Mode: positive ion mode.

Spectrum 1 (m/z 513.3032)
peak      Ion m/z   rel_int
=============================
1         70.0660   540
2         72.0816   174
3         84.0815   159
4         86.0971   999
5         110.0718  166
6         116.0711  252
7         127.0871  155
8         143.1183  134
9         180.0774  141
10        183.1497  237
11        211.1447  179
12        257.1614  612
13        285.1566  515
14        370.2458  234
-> Ion C23H41N6O7+, likely [M+H]+ of C23H40N6O7; structure open. (p = 0.98). RT = 536 s.
Assigned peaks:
- 370.2458 C17H32N5O4+
- 285.1566 C12H21N4O4+
- 257.1614 C11H21N4O3+
- 211.1447 C11H19N2O2+
- 183.1497 C10H19N2O+
- 180.0774 C8H10N3O2+
- 143.1183 C7H15N2O+
- 127.0871 C6H11N2O+
- 116.0711 C5H10NO2+
- 110.0718 C5H8N3+
- 86.0971 C5H12N+
- 84.0815 C5H10N+
- 72.0816 C4H10N+
- 70.0660 C4H8N+

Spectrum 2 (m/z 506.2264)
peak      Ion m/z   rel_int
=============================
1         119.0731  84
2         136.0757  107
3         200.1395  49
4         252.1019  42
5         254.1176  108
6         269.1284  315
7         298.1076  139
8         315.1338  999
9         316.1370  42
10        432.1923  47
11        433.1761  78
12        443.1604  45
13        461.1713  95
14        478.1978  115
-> Unassigned. RT = 537 s

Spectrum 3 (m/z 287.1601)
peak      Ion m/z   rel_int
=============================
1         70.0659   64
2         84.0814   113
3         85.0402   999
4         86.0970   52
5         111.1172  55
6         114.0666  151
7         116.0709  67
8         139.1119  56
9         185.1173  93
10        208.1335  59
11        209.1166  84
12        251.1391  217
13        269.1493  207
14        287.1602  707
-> Ion formula probably C13H23N2O5+. (p = 0.72). RT = 538 s.
Assigned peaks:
- 287.1602 precursor
- 269.1493 C13H21N2O4+ loss of H2O
- 251.1391 C13H19N2O3+ loss of 2 H2O
- 208.1335 C12H18NO2+ loss of CH5NO3
- 185.1173 C10H17O3+
- 139.1119 C9H15O+
- 116.0709 C5H10NO2+
- 111.1172 C8H15+
- 86.0970 C5H12N+
- 85.0402 C3H5N2O+
- 84.0814 C5H10N+
- 70.0659 C4H8N+

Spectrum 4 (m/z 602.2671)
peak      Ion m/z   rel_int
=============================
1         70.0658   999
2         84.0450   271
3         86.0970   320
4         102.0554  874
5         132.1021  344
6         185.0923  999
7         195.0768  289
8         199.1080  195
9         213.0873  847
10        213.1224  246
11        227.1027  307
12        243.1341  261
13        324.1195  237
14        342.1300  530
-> Ion C25H40N5O12+, likely [M+H]+ of C25H39N5O12; structure open. Class: Polypeptides. (p = 0.98). RT = 538 s.
Candidates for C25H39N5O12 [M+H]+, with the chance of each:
- CC(C)CC(NC(=O)C(CCC(=O)O)NC(=O)C(CCC(=O)O)NC(=O)C1CCCN1C(=O)C(N)CC(=O)O)C(=O)O (in silico): 0.05
- CCC(C)C(NC(=O)C(CCC(=O)O)NC(=O)C(CCC(=O)O)NC(=O)C1CCCN1C(=O)C(N)CC(=O)O)C(=O)O (in silico): 0.05
- something else: 0.90
Assigned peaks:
- 342.1300 C14H20N3O7+
- 324.1195 C14H18N3O6+
- 243.1341 C11H19N2O4+
- 227.1027 C10H15N2O4+
- 213.1224 C8H15N5O2+•
- 213.0873 C9H13N2O4+
- 199.1080 C9H15N2O3+
- 195.0768 C9H11N2O3+
- 185.0923 C8H13N2O3+
- 132.1021 C6H14NO2+
- 102.0554 C4H8NO2+
- 86.0970 C5H12N+
- 84.0450 C4H6NO+
- 70.0658 C4H8N+

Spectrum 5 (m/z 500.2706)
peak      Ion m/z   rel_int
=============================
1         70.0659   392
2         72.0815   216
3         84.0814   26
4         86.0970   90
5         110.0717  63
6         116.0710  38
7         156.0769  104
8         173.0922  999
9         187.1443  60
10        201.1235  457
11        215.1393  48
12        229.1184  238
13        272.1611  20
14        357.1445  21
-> Composition C22H38N5O8+; not identified further. (p = 0.98). RT = 540 s.
Assigned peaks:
- 229.1184 C10H17N2O4+
- 215.1393 C10H19N2O3+
- 201.1235 C9H17N2O3+
- 187.1443 C9H19N2O2+
- 173.0922 C7H13N2O3+
- 156.0769 C6H10N3O2+
- 110.0717 C5H8N3+
- 86.0970 C5H12N+
- 72.0815 C4H10N+
- 70.0659 C4H8N+

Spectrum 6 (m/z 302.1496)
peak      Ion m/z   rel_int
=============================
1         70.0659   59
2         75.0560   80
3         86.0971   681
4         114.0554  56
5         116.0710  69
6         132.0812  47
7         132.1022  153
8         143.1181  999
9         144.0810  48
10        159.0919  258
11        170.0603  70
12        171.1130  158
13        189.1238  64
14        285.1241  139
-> Composition C16H20N3O3+; not identified further. Class: Carboxylic acids and derivatives. (p = 1.00). RT = 541 s.
Assigned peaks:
- 285.1241 C16H17N2O3+ loss of NH3
- 171.1130 C8H15N2O2+
- 170.0603 C11H8NO+
- 159.0919 C10H11N2+
- 144.0810 C10H10N+
- 143.1181 C7H15N2O+
- 132.1022 C6H14NO2+
- 132.0812 C9H10N+
- 116.0710 C5H10NO2+
- 114.0554 C5H8NO2+
- 86.0971 C5H12N+
- 75.0560 C2H7N2O+
- 70.0659 C4H8N+

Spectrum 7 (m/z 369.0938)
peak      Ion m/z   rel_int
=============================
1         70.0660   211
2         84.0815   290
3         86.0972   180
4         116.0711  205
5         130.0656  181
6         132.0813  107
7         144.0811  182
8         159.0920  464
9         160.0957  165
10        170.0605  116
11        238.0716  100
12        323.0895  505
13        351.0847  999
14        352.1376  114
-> Formula C15H16N2O9 ([M+H]+), rings plus double bonds: 9. No structure assigned. RT = 542 s.
Assigned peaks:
- 351.0847 C15H15N2O8+ loss of H2O
- 323.0895 C14H15N2O7+ loss of CH2O2
- 238.0716 C11H12NO5+
- 170.0605 C11H8NO+
- 159.0920 C10H11N2+
- 144.0811 C10H10N+
- 132.0813 C9H10N+
- 130.0656 C9H8N+
- 116.0711 C5H10NO2+
- 86.0972 C5H12N+
- 84.0815 C5H10N+
- 70.0660 C4H8N+

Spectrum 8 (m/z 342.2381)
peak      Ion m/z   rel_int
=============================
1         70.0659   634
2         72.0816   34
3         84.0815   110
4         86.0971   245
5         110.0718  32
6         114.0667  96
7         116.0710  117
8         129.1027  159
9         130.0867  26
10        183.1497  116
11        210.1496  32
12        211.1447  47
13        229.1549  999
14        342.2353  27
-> Neutral formula C17H31N3O4 ([M+H]+); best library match diprotin A, SMILES CCC(C)C(N)C(=O)N1CCCC1C(=O)NC(C(=O)O)C(C)CC. Isomers are not excluded. Belongs to Carboxylic acids and derivatives. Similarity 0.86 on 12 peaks. RT = 544 s.
Assigned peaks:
- 229.1549 C11H21N2O3+
- 211.1447 C11H19N2O2+
- 183.1497 C10H19N2O+
- 129.1027 C6H13N2O+
- 116.0710 C5H10NO2+
- 86.0971 C5H12N+
- 84.0815 C5H10N+
- 72.0816 C4H10N+
- 70.0659 C4H8N+

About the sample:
Organism: Mus musculus
Acquired on: Q-Exactive
Study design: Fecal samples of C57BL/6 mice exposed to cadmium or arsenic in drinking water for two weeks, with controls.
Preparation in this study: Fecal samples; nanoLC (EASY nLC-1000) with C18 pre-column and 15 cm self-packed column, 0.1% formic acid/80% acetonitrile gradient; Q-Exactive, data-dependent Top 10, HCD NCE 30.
Medium: drinking water
Method: nanoLC Q-Exactive positive DDA
Strain: C57BL/6
Material: feces
Time: 2 weeks exposure
Dataset: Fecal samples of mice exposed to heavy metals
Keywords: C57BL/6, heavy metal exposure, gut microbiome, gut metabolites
